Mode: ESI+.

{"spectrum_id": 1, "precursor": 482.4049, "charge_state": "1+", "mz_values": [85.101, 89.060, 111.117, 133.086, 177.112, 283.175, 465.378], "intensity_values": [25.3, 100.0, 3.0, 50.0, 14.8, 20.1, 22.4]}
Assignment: C25H56NO7+; most likely C25H52O7 as [M+NH4]+. No structure assigned. Class: Organooxygen compounds. Eluted at 398 s.
Annotated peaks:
- 85.101 C6H13+
- 283.175 C12H27O7+
- 465.378 C25H53O7+ (NH3 lost)
Chance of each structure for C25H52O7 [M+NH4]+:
- CCCCCCCCCCCCCOCCOCCOCCOCCOCCOCCO (0.30)
- CC(C)CCCCCCCCCCOCCOCCOCCOCCOCCOCCO (0.09)
- none of these (0.61)

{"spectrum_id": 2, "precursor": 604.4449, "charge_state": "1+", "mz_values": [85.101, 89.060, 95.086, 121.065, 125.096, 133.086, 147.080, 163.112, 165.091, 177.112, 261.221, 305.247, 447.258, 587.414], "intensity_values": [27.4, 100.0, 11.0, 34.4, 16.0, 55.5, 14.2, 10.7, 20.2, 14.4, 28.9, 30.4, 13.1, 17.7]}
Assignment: C32H62NO9+; most likely C32H58O9 as [M+NH4]+. No structure assigned. Eluted at 402 s.
Annotated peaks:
- 85.101 C6H13+
- 95.086 C7H11+
- 121.065 C8H9O+
- 147.080 C10H11O+
- 163.112 C11H15O+
- 165.091 C10H13O2+
- 261.221 C18H29O+
- 305.247 C20H33O2+
- 447.258 C22H39O9+
- 587.414 C32H59O9+ (NH3 lost)

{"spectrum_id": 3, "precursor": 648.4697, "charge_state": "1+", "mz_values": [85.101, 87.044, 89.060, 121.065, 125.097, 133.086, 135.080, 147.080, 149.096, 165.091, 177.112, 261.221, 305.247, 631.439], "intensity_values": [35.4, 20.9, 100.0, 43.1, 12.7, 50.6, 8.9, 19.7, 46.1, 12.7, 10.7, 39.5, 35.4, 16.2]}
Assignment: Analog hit: Nonoxynol-9 | CCCCCCCCCc1ccc(OCCOCCOCCOCCOCCOCCOCCOCCOCCO)cc1 | [M+NH4]+ | delta +14.0157 | +CH2. Formula C34H62O10, [M+NH4]+. Suggests one more CH2 (methylated form or homolog). Treat the relationship as a lead only. Eluted at 396 s.
Annotated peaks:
- 85.101 C6H13+
- 87.044 C4H7O2+
- 121.065 C8H9O+
- 147.080 C10H11O+
- 149.096 C10H13O+
- 165.091 C10H13O2+
- 261.221 C18H29O+
- 305.247 C20H33O2+
- 631.439 C34H63O10+ (NH3 lost)

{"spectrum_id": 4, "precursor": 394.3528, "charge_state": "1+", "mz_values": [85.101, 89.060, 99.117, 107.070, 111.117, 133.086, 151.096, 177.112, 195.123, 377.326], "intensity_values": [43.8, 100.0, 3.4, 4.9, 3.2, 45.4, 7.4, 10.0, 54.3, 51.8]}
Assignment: C21H48NO5+; most likely C21H44O5 as [M+NH4]+. No structure assigned. Class: Organooxygen compounds. Eluted at 394 s.
Annotated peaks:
- 85.101 C6H13+
- 107.070 C4H11O3+
- 151.096 C6H15O4+
- 195.123 C8H19O5+
- 377.326 C21H45O5+ (NH3 lost)
Chance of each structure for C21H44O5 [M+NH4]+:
- 2-[2-[2-(2-tridecoxyethoxy)ethoxy]ethoxy]ethanol, CCCCCCCCCCCCCOCCOCCOCCOCCO (0.39)
- 2-[2-[2-[2-(11-methyldodecoxy)ethoxy]ethoxy]ethoxy]ethanol, CC(C)CCCCCCCCCCOCCOCCOCCOCCO (0.11)
- CCCCCCCCCC(C)CCOCCOCCOCCOCCO (in silico) (0.03)
- none of these (0.47)

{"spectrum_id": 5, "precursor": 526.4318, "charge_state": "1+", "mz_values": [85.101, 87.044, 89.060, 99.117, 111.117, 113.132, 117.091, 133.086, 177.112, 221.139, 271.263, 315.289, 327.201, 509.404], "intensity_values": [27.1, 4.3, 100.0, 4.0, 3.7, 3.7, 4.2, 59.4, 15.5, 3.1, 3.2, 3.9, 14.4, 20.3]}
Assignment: C27H60NO8+; most likely C27H56O8 as [M+NH4]+. No structure assigned. Class: Organooxygen compounds. Eluted at 396 s.
Annotated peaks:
- 85.101 C6H13+
- 87.044 C4H7O2+
- 99.117 C7H15+
- 117.091 C6H13O2+
- 327.201 C14H31O8+
- 509.404 C27H57O8+ (NH3 lost)
Chance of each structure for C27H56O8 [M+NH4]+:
- CCCCCCCCCCCCCOCCOCCOCCOCCOCCOCCOCCO (0.19)
- CCCCCCCCCCCC(C)OCCOCCOCCOCCOCCOCCOCCO (in silico) (0.10)
- none of these (0.71)

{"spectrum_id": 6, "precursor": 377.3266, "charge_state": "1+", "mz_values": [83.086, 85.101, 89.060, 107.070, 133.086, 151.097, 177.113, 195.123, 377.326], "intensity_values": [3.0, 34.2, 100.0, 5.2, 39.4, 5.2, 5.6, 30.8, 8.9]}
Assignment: The ion is C21H45O5+. Class: Organooxygen compounds. Eluted at 401 s.
Annotated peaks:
- 85.101 C6H13+
- 107.070 C4H11O3+
- 151.097 C6H15O4+
- 195.123 C8H19O5+
- 377.326 C21H45O5+ precursor

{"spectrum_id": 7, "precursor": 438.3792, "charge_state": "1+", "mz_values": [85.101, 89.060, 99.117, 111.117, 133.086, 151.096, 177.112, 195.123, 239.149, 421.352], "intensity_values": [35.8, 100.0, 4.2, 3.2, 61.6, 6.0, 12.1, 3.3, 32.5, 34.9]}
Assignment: C23H52NO6+; most likely C23H48O6 as [M+NH4]+. No structure assigned. Class: Organooxygen compounds. Eluted at 392 s.
Annotated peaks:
- 85.101 C6H13+
- 99.117 C7H15+
- 151.096 C6H15O4+
- 239.149 C10H23O6+
- 421.352 C23H49O6+ (NH3 lost)
Chance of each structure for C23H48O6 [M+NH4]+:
- 2-[2-[2-[2-(2-tridecoxyethoxy)ethoxy]ethoxy]ethoxy]ethanol, CCCCCCCCCCCCCOCCOCCOCCOCCOCCO (0.30)
- none of these (0.70)

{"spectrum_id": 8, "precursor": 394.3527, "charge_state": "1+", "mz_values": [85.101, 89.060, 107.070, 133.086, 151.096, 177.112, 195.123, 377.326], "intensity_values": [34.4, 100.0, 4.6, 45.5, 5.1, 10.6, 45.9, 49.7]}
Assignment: C21H48NO5+; most likely C21H44O5 as [M+NH4]+. No structure assigned. Eluted at 400 s.
Annotated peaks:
- 85.101 C6H13+
- 107.070 C4H11O3+
- 151.096 C6H15O4+
- 195.123 C8H19O5+
- 377.326 C21H45O5+ (NH3 lost)
Chance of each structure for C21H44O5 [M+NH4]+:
- 2-[2-[2-(2-tridecoxyethoxy)ethoxy]ethoxy]ethanol, CCCCCCCCCCCCCOCCOCCOCCOCCO (0.13)
- 2-[2-[2-(2-tridecan-7-yloxyethoxy)ethoxy]ethoxy]ethanol, CCCCCCC(CCCCCC)OCCOCCOCCOCCO (0.06)
- CCCCCCCCCCCC(C)OCCOCCOCCOCCO (in silico) (0.04)
- none of these (0.77)

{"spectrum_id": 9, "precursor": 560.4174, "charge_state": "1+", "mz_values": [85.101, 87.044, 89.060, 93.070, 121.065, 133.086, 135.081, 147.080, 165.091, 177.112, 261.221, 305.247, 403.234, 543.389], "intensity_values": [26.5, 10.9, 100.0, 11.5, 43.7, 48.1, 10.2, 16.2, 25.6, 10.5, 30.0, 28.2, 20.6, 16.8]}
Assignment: C30H58NO8+; most likely C30H54O8 as [M+NH4]+. No structure assigned. Eluted at 403 s.
Annotated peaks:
- 85.101 C6H13+
- 87.044 C4H7O2+
- 93.070 C7H9+
- 121.065 C8H9O+
- 147.080 C10H11O+
- 165.091 C10H13O2+
- 261.221 C18H29O+
- 305.247 C20H33O2+
- 543.389 C30H55O8+ (NH3 lost)

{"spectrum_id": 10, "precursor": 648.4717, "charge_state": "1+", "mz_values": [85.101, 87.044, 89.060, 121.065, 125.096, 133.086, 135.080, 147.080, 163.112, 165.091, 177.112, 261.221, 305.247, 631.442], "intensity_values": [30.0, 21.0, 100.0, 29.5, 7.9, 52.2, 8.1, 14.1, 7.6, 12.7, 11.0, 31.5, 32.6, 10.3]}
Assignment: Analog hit: Nonoxynol-9 | CCCCCCCCCc1ccc(OCCOCCOCCOCCOCCOCCOCCOCCOCCO)cc1 | [M+NH4]+ | delta +14.0157 | +CH2. That gives C34H62O10 ([M+NH4]+). Likely change: one more CH2 (methylated form or homolog). Treat the relationship as a lead only. Eluted at 393 s.
Annotated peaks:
- 85.101 C6H13+
- 87.044 C4H7O2+
- 121.065 C8H9O+
- 147.080 C10H11O+
- 163.112 C11H15O+
- 165.091 C10H13O2+
- 261.221 C18H29O+
- 305.247 C20H33O2+
- 631.442 C34H63O10+ (NH3 lost)

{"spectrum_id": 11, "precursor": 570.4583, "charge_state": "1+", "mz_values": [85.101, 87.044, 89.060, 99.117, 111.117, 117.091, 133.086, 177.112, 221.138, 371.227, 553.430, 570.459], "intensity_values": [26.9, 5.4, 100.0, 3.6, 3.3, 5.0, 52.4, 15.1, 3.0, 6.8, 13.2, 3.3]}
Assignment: Level 3: related to the [M+NH4]+ ion of Polidocanol, CCCCCCCCCCCCOCCOCCOCCOCCOCCOCCOCCOCCOCCO, with -CH2O (-30.0106 Da). Ion C29H64NO9+, neutral C29H60O9. The formula is firmer than the structure. Eluted at 395 s.
Annotated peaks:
- 85.101 C6H13+
- 87.044 C4H7O2+
- 89.060 C4H9O2+
- 99.117 C7H15+
- 111.117 C8H15+
- 117.091 C6H13O2+
- 133.086 C6H13O3+
- 177.112 C8H17O4+
- 221.138 C10H21O5+
- 371.227 C16H35O9+
- 553.430 C29H61O9+ (NH3 lost)
- 570.459 C29H64NO9+ precursor

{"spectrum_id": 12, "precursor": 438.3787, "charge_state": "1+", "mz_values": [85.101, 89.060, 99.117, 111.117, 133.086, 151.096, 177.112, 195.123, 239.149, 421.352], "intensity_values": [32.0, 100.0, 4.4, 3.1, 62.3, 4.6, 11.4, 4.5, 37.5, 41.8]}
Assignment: C23H52NO6+; most likely C23H48O6 as [M+NH4]+. No structure assigned. Class: Organooxygen compounds. Eluted at 398 s.
Annotated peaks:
- 85.101 C6H13+
- 99.117 C7H15+
- 151.096 C6H15O4+
- 195.123 C8H19O5+
- 239.149 C10H23O6+
- 421.352 C23H49O6+ (NH3 lost)
Chance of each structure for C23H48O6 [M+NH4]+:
- 2-[2-[2-[2-(2-tridecoxyethoxy)ethoxy]ethoxy]ethoxy]ethanol, CCCCCCCCCCCCCOCCOCCOCCOCCOCCO (0.30)
- none of these (0.70)

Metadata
Organism listed for the study: Homo sapiens
Instrument: Q Exactive
Extract: ethanol
Material: surface swab
Setting: house
Dataset: Homechem LCMS data
MassIVE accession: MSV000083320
